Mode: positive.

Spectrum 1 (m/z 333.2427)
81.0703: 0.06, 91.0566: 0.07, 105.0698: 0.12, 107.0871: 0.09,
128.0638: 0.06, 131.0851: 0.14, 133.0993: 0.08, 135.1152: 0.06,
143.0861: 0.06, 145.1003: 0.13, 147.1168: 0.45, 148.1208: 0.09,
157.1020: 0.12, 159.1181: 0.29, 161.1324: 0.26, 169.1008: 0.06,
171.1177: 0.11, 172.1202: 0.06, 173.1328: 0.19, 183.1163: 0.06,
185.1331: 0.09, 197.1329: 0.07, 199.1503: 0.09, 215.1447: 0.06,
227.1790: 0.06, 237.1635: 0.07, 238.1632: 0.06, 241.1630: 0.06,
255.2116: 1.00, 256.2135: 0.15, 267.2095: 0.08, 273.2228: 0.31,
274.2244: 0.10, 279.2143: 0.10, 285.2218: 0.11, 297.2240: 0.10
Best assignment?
The ion is C21H33O3+. Likely class: Steroids and steroid derivatives. Estimated probability 1.00. Retention time: 4.3 min.
Possible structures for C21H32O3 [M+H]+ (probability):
- 17alpha-hydroxypregnenolone, CC(=O)C1(O)CCC2C3CC=C4CC(O)CCC4(C)C3CCC21C 24%
- CC(=O)C12OC1CC1C3CCC4CC(O)CCC4(C)C3CCC12C 8%
- Epiandrosterone acetate, CC(=O)OC1CCC2(C)C(CCC3C4CCC(=O)C4(C)CCC32)C1 7%
- Dihydrotestosterone acetate, CC(=O)OC1CCC2C3CCC4CC(=O)CCC4(C)C3CCC12C 5%
- CC(=O)OC1CCC2C3CCC4CC(=O)CCC4C3(C)CCC12C 5%
- something else 51%
Annotated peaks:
- 81.0703: C6H9+
- 105.0698: C8H9+
- 131.0851: C10H11+
- 143.0861: C11H11+
- 147.1168: C11H15+
- 157.1020: C12H13+
- 159.1181: C12H15+
- 161.1324: C12H17+
- 169.1008: C13H13+
- 171.1177: C13H15+
- 173.1328: C13H17+
- 183.1163: C14H15+
- 185.1331: C14H17+
- 227.1790: C17H23+
- 237.1635: C18H21+ (C3H12O3 lost)
- 255.2116: C19H27+ (C2H6O3 lost)
- 273.2228: C19H29O+ (C2H4O2 lost)
- 285.2218: C20H29O+ (CH4O2 lost)

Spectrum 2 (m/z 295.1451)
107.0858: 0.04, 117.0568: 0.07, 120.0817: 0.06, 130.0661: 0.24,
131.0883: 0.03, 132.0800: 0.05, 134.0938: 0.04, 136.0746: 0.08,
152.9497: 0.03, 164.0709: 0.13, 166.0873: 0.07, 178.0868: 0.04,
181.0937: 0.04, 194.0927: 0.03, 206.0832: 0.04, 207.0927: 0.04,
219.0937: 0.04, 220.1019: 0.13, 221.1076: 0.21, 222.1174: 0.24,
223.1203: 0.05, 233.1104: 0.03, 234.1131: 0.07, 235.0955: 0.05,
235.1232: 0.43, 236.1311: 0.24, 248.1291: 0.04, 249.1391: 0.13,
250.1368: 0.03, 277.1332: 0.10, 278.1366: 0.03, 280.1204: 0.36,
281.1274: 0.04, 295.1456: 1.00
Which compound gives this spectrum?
The ion is C18H19N2O2+. Likely class: Indoles and derivatives. Estimated probability 0.99. Retention time: 5.1 min.
Annotated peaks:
- 107.0858: C8H11+
- 117.0568: C8H7N+•
- 120.0817: C8H10N+
- 130.0661: C9H8N+
- 164.0709: C9H10NO2+
- 166.0873: C9H12NO2+
- 178.0868: C10H12NO2+
- 207.0927: C14H11N2+ (C4H8O2 lost)
- 221.1076: C15H13N2+ (C3H6O2 lost)
- 235.1232: C16H15N2+ (C2H4O2 lost)
- 236.1311: C16H16N2+•
- 249.1391: C17H17N2+ (CH2O2 lost)
- 277.1332: C18H17N2O+ (H2O lost)
- 280.1204: C17H16N2O2+•
- 295.1456: C18H19N2O2+ precursor

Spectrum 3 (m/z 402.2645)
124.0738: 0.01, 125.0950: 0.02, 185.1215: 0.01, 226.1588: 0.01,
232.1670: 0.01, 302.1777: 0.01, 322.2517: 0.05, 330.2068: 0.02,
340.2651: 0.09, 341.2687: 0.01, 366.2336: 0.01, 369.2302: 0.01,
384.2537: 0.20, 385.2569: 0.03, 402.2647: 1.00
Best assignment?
C24H36NO4+; most likely C24H35NO4 as [M+H]+. No structure assigned. Estimated probability 0.85. Retention time: 3.6 min.
Annotated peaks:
- 226.1588: C16H20N+
- 322.2517: C20H34O3+•
- 330.2068: C20H28NO3+ (C4H8O lost)
- 340.2651: C23H34NO+ (CH2O3 lost)
- 384.2537: C24H34NO3+ (H2O lost)
- 402.2647: C24H36NO4+ precursor

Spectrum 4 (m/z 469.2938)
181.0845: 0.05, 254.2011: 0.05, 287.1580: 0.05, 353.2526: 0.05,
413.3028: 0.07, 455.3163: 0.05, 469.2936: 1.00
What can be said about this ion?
The ion is C27H42NaO5+. Another ion of the same compound would help confirm this. Estimated probability 0.97. Retention time: 5.6 min.
Annotated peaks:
- 181.0845: C8H14NaO3+
- 413.3028: C25H42NaO3+ (C2O2 lost)
- 469.2936: C27H42NaO5+ precursor

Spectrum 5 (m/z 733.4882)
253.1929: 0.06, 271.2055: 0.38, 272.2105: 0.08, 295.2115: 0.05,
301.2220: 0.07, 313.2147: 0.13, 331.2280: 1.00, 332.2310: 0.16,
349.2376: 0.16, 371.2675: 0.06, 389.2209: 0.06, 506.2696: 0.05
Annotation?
The ion is C42H69O10+. Estimated probability 0.99. Retention time: 4.4 min.
Possible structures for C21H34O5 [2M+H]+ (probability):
- Cortolone, CC12CCC(O)CC1CCC1C2C(=O)CC2(C)C1CCC2(O)C(O)CO 30%
- something else 70%
Annotated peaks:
- 271.2055: C19H27O+
- 295.2115: C14H31O6+
- 331.2280: C21H31O3+
- 349.2376: C21H33O4+

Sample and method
Organism or sample type: Acinonyx jubatus
Mass spectrometer: maXis
Time: Day 8
Treatment: diet change to new meat diet
Method: C18 positive ESI maXis
Material: feces
Health: healthy
Study: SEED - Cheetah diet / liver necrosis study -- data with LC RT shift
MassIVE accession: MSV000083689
